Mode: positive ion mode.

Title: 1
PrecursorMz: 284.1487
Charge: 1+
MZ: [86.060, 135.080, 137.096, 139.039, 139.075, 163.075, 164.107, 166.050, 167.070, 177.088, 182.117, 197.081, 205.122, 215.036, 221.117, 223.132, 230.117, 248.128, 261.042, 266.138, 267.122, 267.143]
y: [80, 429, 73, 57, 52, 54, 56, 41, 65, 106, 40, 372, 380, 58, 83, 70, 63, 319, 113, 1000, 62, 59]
The ion is C14H22NO5+. (p = 0.99). It comes off at 3.4 min.
Fragment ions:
- 86.060 C4H8NO+
- 135.080 C9H11O+
- 137.096 C9H13O+
- 139.039 C7H7O3+
- 139.075 C8H11O2+
- 163.075 C10H11O2+
- 164.107 C10H14NO+
- 166.050 C8H8NO3+
- 167.070 C9H11O3+
- 182.117 C10H16NO2+
- 197.081 C10H13O4+
- 205.122 C13H17O2+
- 221.117 C13H17O3+
- 223.132 C13H19O3+
- 230.117 C14H16NO2+
- 248.128 C14H18NO3+
- 266.138 C14H20NO4+
- 267.122 C14H19O5+

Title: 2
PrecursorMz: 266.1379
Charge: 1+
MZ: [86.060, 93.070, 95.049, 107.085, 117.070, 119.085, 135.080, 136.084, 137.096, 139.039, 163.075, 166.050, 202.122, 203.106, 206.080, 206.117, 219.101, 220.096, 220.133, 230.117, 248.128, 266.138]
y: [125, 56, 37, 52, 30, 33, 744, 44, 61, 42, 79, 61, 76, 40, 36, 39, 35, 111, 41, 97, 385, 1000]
The ion is C14H20NO4+. (p = 1.00). It comes off at 3.4 min.
Fragment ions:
- 86.060 C4H8NO+
- 93.070 C7H9+
- 95.049 C6H7O+
- 107.085 C8H11+
- 117.070 C9H9+
- 119.085 C9H11+
- 135.080 C9H11O+
- 137.096 C9H13O+
- 139.039 C7H7O3+
- 163.075 C10H11O2+
- 166.050 C8H8NO3+
- 202.122 C13H16NO+
- 203.106 C13H15O2+
- 206.080 C11H12NO3+
- 206.117 C12H16NO2+
- 219.101 C13H15O3+
- 220.096 C12H14NO3+
- 220.133 C13H18NO2+
- 230.117 C14H16NO2+
- 248.128 C14H18NO3+
- 266.138 C14H20NO4+ (precursor)

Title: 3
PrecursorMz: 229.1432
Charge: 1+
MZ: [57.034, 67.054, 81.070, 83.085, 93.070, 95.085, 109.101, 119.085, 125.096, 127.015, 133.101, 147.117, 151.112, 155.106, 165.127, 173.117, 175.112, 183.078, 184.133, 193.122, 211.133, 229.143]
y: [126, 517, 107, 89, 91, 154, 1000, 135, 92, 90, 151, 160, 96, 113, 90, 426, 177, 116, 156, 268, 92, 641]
Ion C12H21O4+, likely [M+H]+ of C12H20O4; structure open. (p = 0.86). It comes off at 3.4 min.
Fragment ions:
- 57.034 C3H5O+
- 67.054 C5H7+
- 81.070 C6H9+
- 83.085 C6H11+
- 93.070 C7H9+
- 95.085 C7H11+
- 109.101 C8H13+
- 119.085 C9H11+
- 125.096 C8H13O+
- 133.101 C10H13+
- 147.117 C11H15+
- 151.112 C10H15O+
- 155.106 C9H15O2+
- 165.127 C11H17O+
- 173.117 C9H17O3+
- 175.112 C12H15O+
- 193.122 C12H17O2+
- 211.133 C12H19O3+
- 229.143 C12H21O4+ (precursor)

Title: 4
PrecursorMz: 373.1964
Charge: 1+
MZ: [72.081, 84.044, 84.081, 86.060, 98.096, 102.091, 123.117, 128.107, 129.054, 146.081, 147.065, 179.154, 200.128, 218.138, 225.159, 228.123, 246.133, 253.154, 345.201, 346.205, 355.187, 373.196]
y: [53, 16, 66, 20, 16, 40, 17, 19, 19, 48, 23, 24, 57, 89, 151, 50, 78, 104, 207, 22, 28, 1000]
Ion C17H29N2O7+, likely [M+H]+ of C17H28N2O7; structure open. (p = 0.83). It comes off at 3.4 min.
Fragment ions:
- 72.081 C4H10N+
- 84.044 C4H6NO+
- 84.081 C5H10N+
- 86.060 C4H8NO+
- 98.096 C6H12N+
- 102.091 C5H12NO+
- 123.117 C9H15+
- 128.107 C7H14NO+
- 129.054 C6H9O3+
- 146.081 C6H12NO3+
- 147.065 C6H11O4+
- 179.154 C11H19N2+
- 200.128 C10H18NO3+
- 218.138 C10H20NO4+
- 225.159 C12H21N2O2+
- 228.123 C11H18NO4+
- 246.133 C11H20NO5+
- 253.154 C13H21N2O3+
- 345.201 C16H29N2O6+
- 355.187 C17H27N2O6+
- 373.196 C17H29N2O7+ (precursor)

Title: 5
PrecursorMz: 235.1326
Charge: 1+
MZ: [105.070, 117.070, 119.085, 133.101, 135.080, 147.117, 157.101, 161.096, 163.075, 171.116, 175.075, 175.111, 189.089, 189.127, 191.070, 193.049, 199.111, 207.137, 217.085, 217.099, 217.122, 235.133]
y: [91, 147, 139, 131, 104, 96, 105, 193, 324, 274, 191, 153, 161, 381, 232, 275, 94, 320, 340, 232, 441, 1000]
The ion is C14H19O3+. (p = 1.00). It comes off at 3.5 min.
Fragment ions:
- 105.070 C8H9+
- 117.070 C9H9+
- 119.085 C9H11+
- 133.101 C10H13+
- 135.080 C9H11O+
- 147.117 C11H15+
- 157.101 C12H13+
- 161.096 C11H13O+
- 163.075 C10H11O2+
- 171.116 C13H15+
- 175.075 C11H11O2+
- 175.111 C12H15O+
- 189.127 C13H17O+
- 191.070 C11H11O3+
- 199.111 C14H15O+
- 207.137 C13H19O2+
- 217.122 C14H17O2+
- 235.133 C14H19O3+ (precursor)

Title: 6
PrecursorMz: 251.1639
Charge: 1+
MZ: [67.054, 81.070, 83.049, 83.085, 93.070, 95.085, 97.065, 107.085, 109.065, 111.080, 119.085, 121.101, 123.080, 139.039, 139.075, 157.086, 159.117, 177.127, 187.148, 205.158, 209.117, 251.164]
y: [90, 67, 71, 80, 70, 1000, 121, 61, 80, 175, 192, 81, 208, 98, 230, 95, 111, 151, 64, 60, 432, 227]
The ion is C15H23O3+. (p = 1.00). It comes off at 3.5 min.
Fragment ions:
- 67.054 C5H7+
- 81.070 C6H9+
- 83.049 C5H7O+
- 83.085 C6H11+
- 93.070 C7H9+
- 95.085 C7H11+
- 97.065 C6H9O+
- 107.085 C8H11+
- 109.065 C7H9O+
- 111.080 C7H11O+
- 119.085 C9H11+
- 121.101 C9H13+
- 123.080 C8H11O+
- 139.039 C7H7O3+
- 139.075 C8H11O2+
- 157.086 C8H13O3+
- 159.117 C12H15+
- 177.127 C12H17O+
- 187.148 C14H19+
- 205.158 C14H21O+
- 209.117 C12H17O3+
- 251.164 C15H23O3+ (precursor)

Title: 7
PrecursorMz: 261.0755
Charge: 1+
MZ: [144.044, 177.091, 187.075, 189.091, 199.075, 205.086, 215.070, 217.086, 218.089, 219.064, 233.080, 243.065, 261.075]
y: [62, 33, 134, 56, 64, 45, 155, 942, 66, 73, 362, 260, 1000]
Ion C14H13O5+, likely [M+H]+ of C14H12O5; structure open. (p = 0.90). It comes off at 3.5 min.
Fragment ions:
- 187.075 C12H11O2+
- 189.091 C12H13O2+
- 199.075 C13H11O2+
- 205.086 C12H13O3+
- 215.070 C13H11O3+
- 217.086 C13H13O3+
- 219.064 C12H11O4+
- 233.080 C13H13O4+
- 243.065 C14H11O4+
- 261.075 C14H13O5+ (precursor)
Chance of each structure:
- 1-deoxyrubralactone, COc1cc(O)c2c(=O)oc3c(c2c1)C(C)CC3=O as [M+H]+: 19%
- Alternarienonic acid, COc1cc(O)c(C(=O)O)c(C2=C(C)CC(O)C2=O)c1 as [M+H-H2O]+: 7%
- other: 74%

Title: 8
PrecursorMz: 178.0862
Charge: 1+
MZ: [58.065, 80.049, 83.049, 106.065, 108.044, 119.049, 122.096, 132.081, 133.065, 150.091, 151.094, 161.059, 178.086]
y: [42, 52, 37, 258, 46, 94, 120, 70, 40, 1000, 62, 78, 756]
The ion is C10H12NO2+. (p = 1.00). It comes off at 3.5 min.
Fragment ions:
- 58.065 C3H8N+
- 80.049 C5H6N+
- 106.065 C7H8N+
- 108.044 C6H6NO+
- 119.049 C8H7O+
- 122.096 C8H12N+
- 132.081 C9H10N+
- 150.091 C9H12NO+
- 161.059 C10H9O2+
- 178.086 C10H12NO2+ (precursor)

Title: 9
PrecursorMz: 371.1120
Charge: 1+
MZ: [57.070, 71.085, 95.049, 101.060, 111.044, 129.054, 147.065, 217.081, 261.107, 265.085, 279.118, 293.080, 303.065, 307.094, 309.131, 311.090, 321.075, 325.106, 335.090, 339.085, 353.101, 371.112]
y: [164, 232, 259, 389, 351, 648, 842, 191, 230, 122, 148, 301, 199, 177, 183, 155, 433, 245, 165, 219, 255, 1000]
Precursor ion composition C20H19O7+; no structure assigned. It comes off at 3.5 min.
Fragment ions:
- 57.070 C4H9+
- 71.085 C5H11+
- 95.049 C6H7O+
- 101.060 C5H9O2+
- 111.044 C6H7O2+
- 129.054 C6H9O3+
- 147.065 C6H11O4+
- 265.085 C17H13O3+
- 293.080 C18H13O4+
- 303.065 C19H11O4+
- 311.090 C18H15O5+
- 321.075 C19H13O5+
- 325.106 C19H17O5+
- 335.090 C20H15O5+
- 339.085 C19H15O6+
- 353.101 C20H17O6+
- 371.112 C20H19O7+ (precursor)

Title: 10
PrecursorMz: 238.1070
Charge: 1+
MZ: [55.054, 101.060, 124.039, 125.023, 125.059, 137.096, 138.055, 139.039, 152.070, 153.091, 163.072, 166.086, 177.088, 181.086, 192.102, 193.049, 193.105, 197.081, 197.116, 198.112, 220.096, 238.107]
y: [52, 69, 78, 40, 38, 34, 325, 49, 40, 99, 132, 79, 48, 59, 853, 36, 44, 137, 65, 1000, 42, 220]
Ion C12H16NO4+, likely [M+H]+ of C12H15NO4; structure open. (p = 0.78). It comes off at 3.5 min.
Fragment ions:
- 55.054 C4H7+
- 101.060 C5H9O2+
- 124.039 C6H6NO2+
- 138.055 C7H8NO2+
- 139.039 C7H7O3+
- 152.070 C8H10NO2+
- 153.091 C9H13O2+
- 166.086 C9H12NO2+
- 181.086 C10H13O3+
- 192.102 C11H14NO2+
- 197.081 C10H13O4+
- 220.096 C12H14NO3+
- 238.107 C12H16NO4+ (precursor)

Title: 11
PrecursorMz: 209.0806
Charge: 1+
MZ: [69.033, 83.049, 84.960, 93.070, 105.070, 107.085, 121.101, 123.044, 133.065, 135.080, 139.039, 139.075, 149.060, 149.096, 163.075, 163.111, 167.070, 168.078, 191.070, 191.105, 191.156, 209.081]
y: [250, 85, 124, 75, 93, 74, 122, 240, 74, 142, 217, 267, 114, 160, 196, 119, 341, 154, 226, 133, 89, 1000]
The ion is C11H13O4+. (p = 0.98). It comes off at 3.6 min.
Fragment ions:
- 69.033 C4H5O+
- 83.049 C5H7O+
- 93.070 C7H9+
- 105.070 C8H9+
- 107.085 C8H11+
- 121.101 C9H13+
- 123.044 C7H7O2+
- 133.065 C9H9O+
- 135.080 C9H11O+
- 139.039 C7H7O3+
- 139.075 C8H11O2+
- 149.060 C9H9O2+
- 163.075 C10H11O2+
- 167.070 C9H11O3+
- 168.078 C9H12O3+•
- 191.070 C11H11O3+
- 209.081 C11H13O4+ (precursor)

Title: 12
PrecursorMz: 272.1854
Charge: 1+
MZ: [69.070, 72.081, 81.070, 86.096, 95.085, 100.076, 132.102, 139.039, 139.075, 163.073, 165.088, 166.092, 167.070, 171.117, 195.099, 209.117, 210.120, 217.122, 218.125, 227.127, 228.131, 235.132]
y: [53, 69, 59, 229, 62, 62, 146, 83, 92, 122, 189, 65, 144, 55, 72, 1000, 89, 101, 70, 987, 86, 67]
The ion is C14H26NO4+. (p = 0.98). It comes off at 3.6 min.
Fragment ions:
- 69.070 C5H9+
- 81.070 C6H9+
- 95.085 C7H11+
- 139.039 C7H7O3+
- 139.075 C8H11O2+
- 171.117 C13H15+
- 209.117 C12H17O3+
- 227.127 C12H19O4+

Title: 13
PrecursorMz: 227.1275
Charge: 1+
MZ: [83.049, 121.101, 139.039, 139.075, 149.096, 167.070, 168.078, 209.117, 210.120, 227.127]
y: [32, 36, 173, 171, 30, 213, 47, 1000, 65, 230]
The ion is C12H19O4+. Likely class: Pyrans. (p = 1.00). It comes off at 3.6 min.
Fragment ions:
- 139.039 C7H7O3+
- 139.075 C8H11O2+
- 167.070 C9H11O3+
- 209.117 C12H17O3+
- 227.127 C12H19O4+ (precursor)

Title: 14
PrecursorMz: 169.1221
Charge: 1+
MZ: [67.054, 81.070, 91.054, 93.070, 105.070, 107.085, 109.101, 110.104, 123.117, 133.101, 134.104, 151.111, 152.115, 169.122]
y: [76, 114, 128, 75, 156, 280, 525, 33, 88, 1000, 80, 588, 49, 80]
The ion is C10H17O2+. Likely class: Lactones. (p = 1.00). It comes off at 3.6 min.
Fragment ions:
- 67.054 C5H7+
- 81.070 C6H9+
- 91.054 C7H7+
- 93.070 C7H9+
- 105.070 C8H9+
- 107.085 C8H11+
- 109.101 C8H13+
- 123.117 C9H15+
- 133.101 C10H13+
- 151.111 C10H15O+
- 169.122 C10H17O2+ (precursor)

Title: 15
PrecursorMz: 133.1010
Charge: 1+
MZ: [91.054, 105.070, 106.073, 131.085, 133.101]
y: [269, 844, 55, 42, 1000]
The ion is C10H13+. (p = 1.00). It comes off at 3.6 min.
Fragment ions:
- 91.054 C7H7+
- 105.070 C8H9+
- 133.101 C10H13+ (precursor)

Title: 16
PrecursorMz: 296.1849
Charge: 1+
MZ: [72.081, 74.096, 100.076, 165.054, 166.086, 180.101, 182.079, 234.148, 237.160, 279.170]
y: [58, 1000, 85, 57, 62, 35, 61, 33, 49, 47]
The ion is C16H26NO4+. (p = 0.97). It comes off at 3.6 min.
Fragment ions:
- 72.081 C4H10N+
- 74.096 C4H12N+
- 100.076 C5H10NO+
- 165.054 C9H9O3+
- 166.086 C9H12NO2+

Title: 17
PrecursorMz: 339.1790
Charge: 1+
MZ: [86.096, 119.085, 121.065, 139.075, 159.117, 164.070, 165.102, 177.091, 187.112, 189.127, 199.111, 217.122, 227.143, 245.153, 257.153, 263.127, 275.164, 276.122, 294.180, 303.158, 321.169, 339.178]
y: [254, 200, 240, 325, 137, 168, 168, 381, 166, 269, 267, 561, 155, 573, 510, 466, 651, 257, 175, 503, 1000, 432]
Level 4: C18H26O6 | [M+H]+. It comes off at 3.6 min.
Fragment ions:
- 119.085 C9H11+
- 121.065 C8H9O+
- 139.075 C8H11O2+
- 159.117 C12H15+
- 177.091 C11H13O2+
- 187.112 C13H15O+
- 189.127 C13H17O+
- 217.122 C14H17O2+
- 227.143 C16H19O+
- 245.153 C16H21O2+
- 257.153 C17H21O2+
- 263.127 C15H19O4+
- 275.164 C17H23O3+
- 303.158 C18H23O4+
- 321.169 C18H25O5+
- 339.178 C18H27O6+ (precursor)

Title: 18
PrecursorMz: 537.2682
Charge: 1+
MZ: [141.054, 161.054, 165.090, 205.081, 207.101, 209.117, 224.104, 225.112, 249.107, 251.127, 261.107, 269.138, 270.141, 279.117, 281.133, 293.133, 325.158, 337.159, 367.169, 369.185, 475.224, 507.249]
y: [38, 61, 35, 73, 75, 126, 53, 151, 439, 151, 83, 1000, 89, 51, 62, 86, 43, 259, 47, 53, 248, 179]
The ion is C28H41O10+. (p = 0.99). It comes off at 3.7 min.
Fragment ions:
- 207.101 C12H15O3+
- 209.117 C12H17O3+
- 225.112 C12H17O4+
- 251.127 C14H19O4+
- 269.138 C14H21O5+
- 279.117 C22H15+
- 293.133 C23H17+

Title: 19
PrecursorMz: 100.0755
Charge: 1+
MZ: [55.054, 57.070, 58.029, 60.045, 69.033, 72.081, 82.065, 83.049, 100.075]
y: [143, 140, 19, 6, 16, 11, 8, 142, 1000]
The ion is C5H10NO+. (p = 1.00). It comes off at 3.7 min.
Fragment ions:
- 55.054 C4H7+
- 57.070 C4H9+
- 58.029 C2H4NO+
- 69.033 C4H5O+
- 72.081 C4H10N+
- 82.065 C5H8N+
- 83.049 C5H7O+
- 100.075 C5H10NO+ (precursor)

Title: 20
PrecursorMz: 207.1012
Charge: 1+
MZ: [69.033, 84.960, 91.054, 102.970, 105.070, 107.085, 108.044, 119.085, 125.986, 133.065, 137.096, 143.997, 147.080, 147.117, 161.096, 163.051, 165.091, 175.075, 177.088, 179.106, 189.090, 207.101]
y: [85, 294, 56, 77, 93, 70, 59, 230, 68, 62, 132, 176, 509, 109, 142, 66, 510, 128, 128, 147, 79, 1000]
The ion is C12H15O3+. (p = 0.99). It comes off at 3.7 min.
Fragment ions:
- 69.033 C4H5O+
- 91.054 C7H7+
- 105.070 C8H9+
- 107.085 C8H11+
- 119.085 C9H11+
- 133.065 C9H9O+
- 137.096 C9H13O+
- 147.080 C10H11O+
- 161.096 C11H13O+
- 165.091 C10H13O2+
- 175.075 C11H11O2+
- 179.106 C11H15O2+
- 189.090 C12H13O2+
- 207.101 C12H15O3+ (precursor)

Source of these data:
Sample origin: Alternaria
Acquired on: Q Exactive
Run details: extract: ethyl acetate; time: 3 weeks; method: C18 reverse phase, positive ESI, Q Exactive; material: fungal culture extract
Dataset: Chemical and Genetic Fungal Diversity
MassIVE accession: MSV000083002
